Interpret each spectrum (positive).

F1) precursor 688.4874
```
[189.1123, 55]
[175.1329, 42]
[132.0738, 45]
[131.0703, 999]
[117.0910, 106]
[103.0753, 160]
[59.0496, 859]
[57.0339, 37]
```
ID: Likely formula C33H66O13 ([M+NH4]+, ion C33H70NO13+). Likely class: Organooxygen compounds. Confidence 0.96. tR 291 s.
Possible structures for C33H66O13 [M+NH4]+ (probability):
0.10 CC(O)COC(C)COC(C)COC(C)COC(C)COC(C)COC(C)COC(C)COC(C)COC(C)COC(C)C(=O)O (in silico)
0.08 CC(O)COC(C)COC(C)COC(C)COC(C)COC(C)COC(C)COC(C)COC(C)COC(C)COCCC(=O)O
0.82 none of these
Peak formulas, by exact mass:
59.0496 C3H7O+
103.0753 C5H11O2+
117.0910 C6H13O2+
131.0703 C6H11O3+
175.1329 C9H19O3+
189.1123 C9H17O4+

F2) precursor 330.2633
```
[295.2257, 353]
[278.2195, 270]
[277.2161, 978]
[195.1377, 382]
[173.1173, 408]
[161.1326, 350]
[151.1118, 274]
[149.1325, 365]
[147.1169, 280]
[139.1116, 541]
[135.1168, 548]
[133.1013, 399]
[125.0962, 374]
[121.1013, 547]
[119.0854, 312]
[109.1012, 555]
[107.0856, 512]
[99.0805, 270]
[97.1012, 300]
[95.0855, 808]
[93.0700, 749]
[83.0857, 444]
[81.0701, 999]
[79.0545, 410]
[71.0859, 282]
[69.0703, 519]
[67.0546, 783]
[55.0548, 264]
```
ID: Likely formula C18H32O4 ([M+NH4]+, ion C18H36NO4+). Confidence 0.98. tR 293 s.
Peak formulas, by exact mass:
55.0548 C4H7+
67.0546 C5H7+
69.0703 C5H9+
71.0859 C5H11+
79.0545 C6H7+
81.0701 C6H9+
83.0857 C6H11+
93.0700 C7H9+
95.0855 C7H11+
97.1012 C7H13+
99.0805 C6H11O+
107.0856 C8H11+
109.1012 C8H13+
119.0854 C9H11+
121.1013 C9H13+
125.0962 C8H13O+
133.1013 C10H13+
135.1168 C10H15+
139.1116 C9H15O+
147.1169 C11H15+
149.1325 C11H17+
151.1118 C10H15O+
161.1326 C12H17+
173.1173 C9H17O3+
277.2161 C18H29O2+ (loss of 2 H2O + NH3)
295.2257 C18H31O3+ (loss of H2O + NH3)

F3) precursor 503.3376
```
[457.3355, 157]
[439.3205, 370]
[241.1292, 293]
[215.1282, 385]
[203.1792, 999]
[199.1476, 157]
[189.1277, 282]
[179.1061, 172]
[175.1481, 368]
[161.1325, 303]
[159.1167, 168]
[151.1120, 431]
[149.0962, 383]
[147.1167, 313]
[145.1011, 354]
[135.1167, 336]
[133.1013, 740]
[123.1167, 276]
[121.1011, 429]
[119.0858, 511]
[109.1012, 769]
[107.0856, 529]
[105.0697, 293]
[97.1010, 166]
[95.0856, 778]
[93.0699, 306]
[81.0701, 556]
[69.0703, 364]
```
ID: Likely formula C30H46O6 ([M+H]+, ion C30H47O6+). Confidence 0.90. tR 294 s.
Possible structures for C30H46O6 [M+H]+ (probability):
0.14 Medicagenic acid, CC1(C)CCC2(C(=O)O)CCC3(C)C(=CCC4C5(C)CC(O)C(O)C(C)(C(=O)O)C5CCC43C)C2C1
0.86 none of these
Peak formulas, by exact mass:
69.0703 C5H9+
81.0701 C6H9+
93.0699 C7H9+
95.0856 C7H11+
97.1010 C7H13+
105.0697 C8H9+
107.0856 C8H11+
109.1012 C8H13+
119.0858 C9H11+
121.1011 C9H13+
123.1167 C9H15+
133.1013 C10H13+
135.1167 C10H15+
145.1011 C11H13+
147.1167 C11H15+
149.0962 C10H13O+
151.1120 C10H15O+
159.1167 C12H15+
161.1325 C12H17+
175.1481 C13H19+
179.1061 C11H15O2+
189.1277 C13H17O+
199.1476 C15H19+
203.1792 C15H23+
215.1282 C11H19O4+
439.3205 C29H43O3+ (loss of CH2O2 + H2O)

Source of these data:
Source: Mus musculus
Acquired on: Q Exactive
Preparation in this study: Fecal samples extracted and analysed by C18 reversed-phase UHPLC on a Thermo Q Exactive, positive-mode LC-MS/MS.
Sample metadata: time: day 2 of sleep disruption; treatment: control (no sleep disruption); method: C18 RP UHPLC, Q Exactive, positive mode; strain: C57BL/6N; material: feces; latitude and longitude as deposited: 42.06 N, 87.67 W; medium: regular chow diet
Study: ONR MouseStudy
Tags: Sleep Disruption
